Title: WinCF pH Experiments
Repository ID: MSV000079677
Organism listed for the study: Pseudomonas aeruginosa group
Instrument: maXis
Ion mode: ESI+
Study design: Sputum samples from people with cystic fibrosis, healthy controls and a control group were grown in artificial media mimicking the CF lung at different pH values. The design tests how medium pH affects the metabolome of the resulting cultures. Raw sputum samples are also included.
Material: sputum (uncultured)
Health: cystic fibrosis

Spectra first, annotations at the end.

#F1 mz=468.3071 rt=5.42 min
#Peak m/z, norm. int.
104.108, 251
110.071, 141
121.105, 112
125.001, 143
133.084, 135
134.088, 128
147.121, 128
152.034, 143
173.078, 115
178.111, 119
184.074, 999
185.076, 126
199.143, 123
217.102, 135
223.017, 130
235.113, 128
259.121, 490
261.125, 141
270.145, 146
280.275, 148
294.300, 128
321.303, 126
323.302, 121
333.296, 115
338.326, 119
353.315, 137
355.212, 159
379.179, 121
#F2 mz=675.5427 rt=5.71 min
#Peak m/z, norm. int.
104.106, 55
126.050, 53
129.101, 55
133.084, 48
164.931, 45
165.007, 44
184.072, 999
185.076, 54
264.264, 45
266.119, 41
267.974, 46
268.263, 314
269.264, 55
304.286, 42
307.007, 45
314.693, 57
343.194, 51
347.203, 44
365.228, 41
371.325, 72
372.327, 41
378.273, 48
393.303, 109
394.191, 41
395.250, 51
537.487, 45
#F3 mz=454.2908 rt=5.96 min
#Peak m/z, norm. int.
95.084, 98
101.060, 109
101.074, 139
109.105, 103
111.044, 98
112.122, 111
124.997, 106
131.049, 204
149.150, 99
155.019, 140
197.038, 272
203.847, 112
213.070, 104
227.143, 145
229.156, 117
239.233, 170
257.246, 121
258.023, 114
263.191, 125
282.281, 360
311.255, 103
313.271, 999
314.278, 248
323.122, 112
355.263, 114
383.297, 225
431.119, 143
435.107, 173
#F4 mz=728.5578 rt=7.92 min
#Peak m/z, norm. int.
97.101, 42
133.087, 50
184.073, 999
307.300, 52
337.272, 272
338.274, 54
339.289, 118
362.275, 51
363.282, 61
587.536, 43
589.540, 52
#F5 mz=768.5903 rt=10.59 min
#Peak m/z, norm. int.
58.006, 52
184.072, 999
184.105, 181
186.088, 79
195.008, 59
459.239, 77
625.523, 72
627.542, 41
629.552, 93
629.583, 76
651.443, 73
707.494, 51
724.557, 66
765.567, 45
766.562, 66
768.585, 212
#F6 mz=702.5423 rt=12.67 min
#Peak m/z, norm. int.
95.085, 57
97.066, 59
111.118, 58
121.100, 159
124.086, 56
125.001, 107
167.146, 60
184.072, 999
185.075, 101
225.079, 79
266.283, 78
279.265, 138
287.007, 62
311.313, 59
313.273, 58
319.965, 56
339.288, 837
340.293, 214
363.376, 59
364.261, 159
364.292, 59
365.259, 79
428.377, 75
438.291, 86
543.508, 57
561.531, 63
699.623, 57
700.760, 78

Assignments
F1 (468.3071): Lipid: LPC 14:0 (C22H46NO7P, [M+H]+). The spectrum gives chain length, not branching or attachment site.
Assigned peaks: 104.108 = C5H14NO+; 152.034 = C7H6NO3+; 270.145 = C10H25NO5P+
F2 (675.5427): Lipid: SM 32:1;O2 (C37H75N2O6P, [M+H]+). Only the total of carbons and double bonds is known.
Assigned peaks: 104.106 = C5H14NO+; 129.101 = C6H13N2O+; 184.072 = C5H15NO4P+; 268.263 = C17H34NO+; 304.286 = C17H38NO3+; 371.325 = C21H43N2O3+
F3 (454.2908): Lipid: LPE 16:0 (C21H44NO7P, [M+H]+).
Assigned peaks: 101.060 = C5H9O2+; 111.044 = C6H7O2+; 131.049 = C9H7O+; 227.143 = C16H19O+; 257.246 = C16H33O2+
F4 (728.5578): The ion is C41H79NO7P+. Class: Glycerophospholipids.
Assigned peaks: 97.101 = C7H13+; 184.073 = C5H15NO4P+; 307.300 = C21H39O+; 337.272 = C21H37O3+; 339.289 = C21H39O3+; 587.536 = C39H71O3+
F5 (768.5903): Lipid: PC O-36:4 (C44H82NO7P, [M+H]+).
Assigned peaks: 184.072 = C5H15NO4P+; 186.088 = C5H17NO4P+; 629.552 = C41H73O4+; 629.583 = C42H77O3+; 768.585 = C44H83NO7P+ precursor
F6 (702.5423): The ion is C39H77NO7P+. Class: Glycerophospholipids.
Assigned peaks: 95.085 = C7H11+; 121.100 = C9H13+; 184.072 = C5H15NO4P+; 266.283 = C18H36N+; 313.273 = C19H37O3+; 339.288 = C21H39O3+
